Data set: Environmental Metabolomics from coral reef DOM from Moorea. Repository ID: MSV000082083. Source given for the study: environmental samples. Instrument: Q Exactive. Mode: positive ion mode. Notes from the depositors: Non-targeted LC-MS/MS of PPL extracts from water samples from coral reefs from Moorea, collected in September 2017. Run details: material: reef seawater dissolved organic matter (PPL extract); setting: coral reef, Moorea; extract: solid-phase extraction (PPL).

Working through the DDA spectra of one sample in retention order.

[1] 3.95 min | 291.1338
124.0757 389 [C7H10NO+]
200.1071 66 [C13H14NO+ (C2H5NO3 lost)]
217.0986 55
228.1018 75 [C14H14NO2+ (CH5NO2 lost)]
245.1286 999 [C14H17N2O2+ (CH2O2 lost)]
246.1121 110 [C14H16NO3+ (CH3NO lost)]
247.1441 62 [C14H19N2O2+ (CO2 lost)]
273.1234 396 [C15H17N2O3+ (H2O lost)]
274.1071 176 [C15H16NO4+ (NH3 lost)]
291.1335 930 [C15H19N2O4+ precursor]
Result: Ion formula C15H19N2O4+; adduct and structure open.

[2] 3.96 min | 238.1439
89.0598 30
104.0706 219 [C4H10NO2+]
107.0492 177 [C7H7O+]
136.0758 116 [C8H10NO+]
150.0914 341 [C9H12NO+ (C4H8O2 lost)]
178.0862 77 [C10H12NO2+ (C3H8O lost)]
191.9968 157
206.1177 623 [C12H16NO2+ (CH4O lost)]
220.1329 31 [C13H18NO2+ (H2O lost)]
238.1439 999 [C13H20NO3+ precursor]
Result: Ion formula C13H20NO3+; adduct and structure open.

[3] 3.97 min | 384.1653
95.0492 246 [C6H7O+]
127.0755 253 [C7H11O2+]
208.0971 326 [C11H14NO3+]
303.1222 533 [C17H19O5+ (CH7NO3 lost)]
321.1337 356 [C17H21O6+ (CH5NO2 lost)]
331.1176 497 [C18H19O6+ (2 H2O + NH3 lost)]
349.1286 999 [C18H21O7+ (H2O + NH3 lost)]
366.1599 292
367.1386 695 [C18H23O8+ (NH3 lost)]
384.1669 450 [C18H26NO8+ precursor]
Result: Ion formula C18H26NO8+; adduct and structure open.

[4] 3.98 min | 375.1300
85.0287 128 [C4H5O2+]
97.0285 275 [C5H5O2+]
115.0392 129 [C5H7O3+]
172.0871 102 [C10H10N3+]
206.1177 175 [C12H16NO2+]
243.0875 999 [C12H11N4O2+]
285.0976 189 [C14H13N4O3+ (C3H6O3 lost)]
357.1172 399
358.2004 130
375.1301 653 [C17H19N4O6+ precursor]
Result: Ion C17H19N4O6+, likely [M+H]+ of C17H18N4O6; structure open. Likely class: Pteridines and derivatives.
Chance of each structure for C17H18N4O6 [M+H]+: 0.30 Cc1cc2nc3c(=O)[nH]c(=O)nc-3n(CC(O)C(O)C(=O)CO)c2cc1C; 0.12 Cc1cc2nc3c(=O)[nH]c(=O)nc-3n(CC3OC(O)C(O)C3O)c2cc1C; 0.58 none of these

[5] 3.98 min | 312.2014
87.0442 999 [C4H7O2+]
89.0598 56 [C4H9O2+]
131.0703 67 [C6H11O3+]
143.0703 30
157.0860 33
175.0966 271
203.0910 31
263.1490 66 [C12H23O6+ (CH7NO lost)]
280.1752 48 [C12H26NO6+ (CH4O lost)]
312.2015 102 [C13H30NO7+ precursor]
Result: Ion C13H30NO7+, likely [M+NH4]+ of C13H26O7; structure open. Likely class: Organooxygen compounds.
Chance of each structure for C13H26O7 [M+NH4]+: 0.18 COCCOCCOCCOCCOCCOC(C)=O; 0.07 2-methoxy-1,4,7,10,13,16-hexaoxacyclooctadecane, COC1COCCOCCOCCOCCOCCO1; 0.03 COCCOCCOCCOCCOCCOCC=O; 0.72 none of these

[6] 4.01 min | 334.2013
86.0964 13
174.0915 517 [C11H12NO+]
175.0885 11
221.0923 13
253.1072 18
281.1025 15
299.1122 23
316.1566 17
316.1911 114 [C19H26NO3+ (H2O lost)]
334.2020 999 [C19H28NO4+ precursor]
Result: Ion C19H28NO4+, likely [M+H]+ of C19H27NO4; structure open.

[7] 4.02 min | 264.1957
98.0965 67 [C6H12N+]
107.0856 52 [C8H11+]
121.1012 184 [C9H13+]
123.1169 31 [C9H15+]
124.1121 98 [C8H14N+]
149.0962 57 [C10H13O+]
167.1068 46 [C10H15O2+ (C6H11N lost)]
220.2061 22 [C15H26N+ (CO2 lost)]
232.1450 117 [C15H20O2+•]
264.1958 999 [C16H26NO2+ precursor]
Result: Ion formula C16H26NO2+; adduct and structure open.

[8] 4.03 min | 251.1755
89.0598 23
101.0598 116 [C5H9O2+]
113.0597 20
117.0546 215
127.0754 150 [C7H11O2+]
163.1233 19
205.1700 247 [C13H21N2+ (CH2O2 lost)]
233.1650 608 [C14H21N2O+ (H2O lost)]
234.1123 19
251.1755 999 [C14H23N2O2+ precursor]
Result: Ion C14H23N2O2+, likely [M+H]+ of C14H22N2O2; structure open.
